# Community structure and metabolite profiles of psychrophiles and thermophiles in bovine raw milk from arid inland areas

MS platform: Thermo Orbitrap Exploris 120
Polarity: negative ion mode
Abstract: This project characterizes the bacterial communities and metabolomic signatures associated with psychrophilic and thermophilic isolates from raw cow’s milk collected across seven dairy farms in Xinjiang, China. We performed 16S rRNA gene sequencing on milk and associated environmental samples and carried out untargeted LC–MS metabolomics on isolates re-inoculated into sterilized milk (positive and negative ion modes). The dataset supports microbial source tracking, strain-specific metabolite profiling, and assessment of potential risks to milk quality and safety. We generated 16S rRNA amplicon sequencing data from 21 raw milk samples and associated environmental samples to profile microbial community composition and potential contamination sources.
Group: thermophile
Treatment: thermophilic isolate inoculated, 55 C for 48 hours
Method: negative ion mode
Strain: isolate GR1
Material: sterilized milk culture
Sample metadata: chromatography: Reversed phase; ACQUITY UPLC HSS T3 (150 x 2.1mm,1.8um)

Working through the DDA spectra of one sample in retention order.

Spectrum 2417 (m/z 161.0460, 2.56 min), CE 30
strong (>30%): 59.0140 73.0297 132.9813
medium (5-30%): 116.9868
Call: Likely formula C6H10O5 ([M-H]-, ion C6H9O5-).
Fragment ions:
- 59.0140 C2H3O2- (C4H6O3 lost)
- 73.0297 C3H5O2- (C3H4O3 lost)
Ranked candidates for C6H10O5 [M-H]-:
- 1,3,4-trihydroxyhexane-2,5-dione, CC(=O)C(O)C(O)C(=O)CO 0.11
- 2,3,5-trihydroxy-6-methyloxan-4-one, CC1OC(O)C(O)C(=O)C1O (in silico) 0.07
- none of these 0.82

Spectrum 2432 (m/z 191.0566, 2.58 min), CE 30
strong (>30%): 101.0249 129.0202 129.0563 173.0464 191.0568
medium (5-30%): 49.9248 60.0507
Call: Composition C7H11O6-; not identified further.
Fragment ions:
- 101.0249 C4H5O3- (C3H6O3 lost)
- 129.0202 C5H5O4- (C2H6O2 lost)
- 129.0563 C6H9O3- (CH2O3 lost)
- 173.0464 C7H9O5- (H2O lost)
- 191.0568 C7H11O6- (precursor)

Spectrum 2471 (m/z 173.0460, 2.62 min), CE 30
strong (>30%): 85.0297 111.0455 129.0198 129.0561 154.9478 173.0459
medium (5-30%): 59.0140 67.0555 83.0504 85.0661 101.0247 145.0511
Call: Likely formula C7H10O5 ([M-H]-, ion C7H9O5-).
Fragment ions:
- 59.0140 C2H3O2- (C5H6O3 lost)
- 67.0555 C5H7- (C2H2O5 lost)
- 83.0504 C5H7O- (C2H2O4 lost)
- 85.0297 C4H5O2- (C3H4O3 lost)
- 85.0661 C5H9O- (C2O4 lost)
- 101.0247 C4H5O3- (C3H4O2 lost)
- 111.0455 C6H7O2- (CH2O3 lost)
- 129.0198 C5H5O4- (C2H4O lost)
- 129.0561 C6H9O3- (CO2 lost)
- 145.0511 C6H9O4- (CO lost)
- 173.0459 C7H9O5- (precursor)
Ranked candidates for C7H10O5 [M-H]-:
- 2-Oxoheptanedioic acid, O=C(O)CCCCC(=O)C(=O)O 0.30
- C=C(C(=O)O)C(O)CCC(=O)O (in silico) 0.05
- 2-(2-oxoethyl)pentanedioic acid, O=CCC(CCC(=O)O)C(=O)O 0.04
- O=C(O)CCC1OC(=O)CC1O (in silico) 0.03
- none of these 0.58
